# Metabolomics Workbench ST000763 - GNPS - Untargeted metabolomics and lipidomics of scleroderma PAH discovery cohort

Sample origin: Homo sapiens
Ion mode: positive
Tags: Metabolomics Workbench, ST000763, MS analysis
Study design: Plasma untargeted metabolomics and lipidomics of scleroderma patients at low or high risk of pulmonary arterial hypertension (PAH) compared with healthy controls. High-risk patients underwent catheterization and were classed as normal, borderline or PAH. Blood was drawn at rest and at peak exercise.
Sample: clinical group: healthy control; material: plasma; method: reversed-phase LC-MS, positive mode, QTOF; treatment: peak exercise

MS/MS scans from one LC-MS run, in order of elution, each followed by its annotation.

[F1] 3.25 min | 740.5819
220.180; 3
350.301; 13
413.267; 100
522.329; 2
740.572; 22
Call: No annotation.

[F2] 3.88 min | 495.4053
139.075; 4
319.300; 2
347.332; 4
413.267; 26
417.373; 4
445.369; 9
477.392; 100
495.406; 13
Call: Fragments: 477.392 C30H53O4+, 445.369 C29H49O3+, 417.373 C28H49O2+, 139.075 C8H11O2+. Precursor ion composition C30H55O5+; no structure assigned.

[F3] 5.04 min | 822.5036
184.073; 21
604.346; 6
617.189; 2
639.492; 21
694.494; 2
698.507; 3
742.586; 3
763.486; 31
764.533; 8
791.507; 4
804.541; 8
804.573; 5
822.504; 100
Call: Peaks explained: 639.492 C41H68O3P+, 184.073 C5H15NO4P+. Level 3: PC 40:12 | C48H72NO8P | [M+H]+.

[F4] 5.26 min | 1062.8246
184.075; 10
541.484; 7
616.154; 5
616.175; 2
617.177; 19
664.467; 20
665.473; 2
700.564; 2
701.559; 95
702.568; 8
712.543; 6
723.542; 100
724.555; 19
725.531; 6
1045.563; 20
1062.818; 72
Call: Unassigned.

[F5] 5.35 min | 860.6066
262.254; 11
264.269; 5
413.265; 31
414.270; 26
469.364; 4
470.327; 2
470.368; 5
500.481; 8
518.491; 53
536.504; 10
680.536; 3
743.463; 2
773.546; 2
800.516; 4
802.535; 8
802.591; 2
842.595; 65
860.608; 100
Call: Peaks explained: 842.595 C46H84NO12+, 518.491 C34H64NO2+. C46H86NO13+; most likely C46H85NO13 as [M+H]+. No structure assigned. Likely class: Sphingolipids. Estimated probability 0.99.

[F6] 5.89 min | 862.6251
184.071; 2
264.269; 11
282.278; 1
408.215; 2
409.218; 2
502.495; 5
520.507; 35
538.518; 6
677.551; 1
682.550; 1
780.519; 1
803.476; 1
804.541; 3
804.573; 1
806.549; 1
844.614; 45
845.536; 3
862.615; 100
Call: Main product ions: 844.614 C46H86NO12+, 538.518 C34H68NO3+, 520.507 C34H66NO2+, 408.215 C25H30NO4+, 264.269 C18H34N+. Best formula C46H87NO13 as [M+H]+; not identified further.

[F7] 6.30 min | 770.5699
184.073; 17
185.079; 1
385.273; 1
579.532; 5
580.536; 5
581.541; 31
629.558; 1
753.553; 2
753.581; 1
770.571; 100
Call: Assigned ions: 579.532 C37H71O4+, 184.073 C5H15NO4P+. Formula only (level 4): ion C43H81NO8P+; adduct uncertain.

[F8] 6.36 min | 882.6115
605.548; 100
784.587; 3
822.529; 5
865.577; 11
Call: Main product ions: 865.577 C45H86O13P+, 605.548 C39H73O4+. PI 36:1, C45H85O13P, [M+NH4]+; phosphatidylinositol by its class-specific fragments.
